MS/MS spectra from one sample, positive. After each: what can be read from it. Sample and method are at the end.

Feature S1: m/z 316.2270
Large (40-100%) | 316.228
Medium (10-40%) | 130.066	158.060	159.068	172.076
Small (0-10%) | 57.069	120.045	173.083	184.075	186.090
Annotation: Likely formula C20H29NO2 ([M+H]+, ion C20H30NO2+). Likely class: Quinolines and derivatives. Eluted at 998 s.
Chance of each structure for C20H29NO2 [M+H]+: 1-hydroxy-2-undecylquinolin-4-one, CCCCCCCCCCCc1cc(=O)c2ccccc2n1O 0.46; none of these 0.54
Fragment ions: 316.228 C20H30NO2+ (precursor); 173.083 C11H11NO+•; 172.076 C11H10NO+; 159.068 C10H9NO+•; 158.060 C10H8NO+; 130.066 C9H8N+; 120.045 C7H6NO+; 57.069 C4H9+

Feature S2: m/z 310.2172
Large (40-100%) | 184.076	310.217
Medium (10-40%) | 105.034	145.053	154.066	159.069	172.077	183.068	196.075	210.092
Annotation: Formula C21H27NO ([M+H]+), rings plus double bonds: 9. No structure assigned. Eluted at 994 s.
Fragment ions: 310.217 C21H28NO+ (precursor); 210.092 C14H12NO+; 196.075 C13H10NO+; 184.076 C12H10NO+; 183.068 C12H9NO+•; 172.077 C11H10NO+; 159.069 C10H9NO+•; 154.066 C11H8N+; 105.034 C7H5O+

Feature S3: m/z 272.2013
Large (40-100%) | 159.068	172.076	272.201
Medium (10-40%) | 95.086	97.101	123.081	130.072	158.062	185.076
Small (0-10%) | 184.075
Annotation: Likely formula C18H25NO ([M+H]+, ion C18H26NO+). Likely class: Quinolines and derivatives. Eluted at 997 s.
Chance of each structure for C18H25NO [M+H]+: 2-Nonylquinolin-4(1h)-One, CCCCCCCCCc1cc(=O)c2ccccc2[nH]1 0.18; none of these 0.82
Fragment ions: 272.201 C18H26NO+ (precursor); 172.076 C11H10NO+; 159.068 C10H9NO+•; 123.081 C8H11O+; 97.101 C7H13+; 95.086 C7H11+

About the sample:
Organism or sample type: Pseudomonas aeruginosa
Mass spectrometer: timsTOF Pro
Preparation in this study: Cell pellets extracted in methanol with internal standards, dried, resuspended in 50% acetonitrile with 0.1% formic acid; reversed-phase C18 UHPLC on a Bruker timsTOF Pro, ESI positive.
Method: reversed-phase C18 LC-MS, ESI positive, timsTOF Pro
Strain: isolate CH2690
Material: bacterial cell pellet
Extract: methanol
Medium: LB medium
Time: grown to OD600 about 2
Study: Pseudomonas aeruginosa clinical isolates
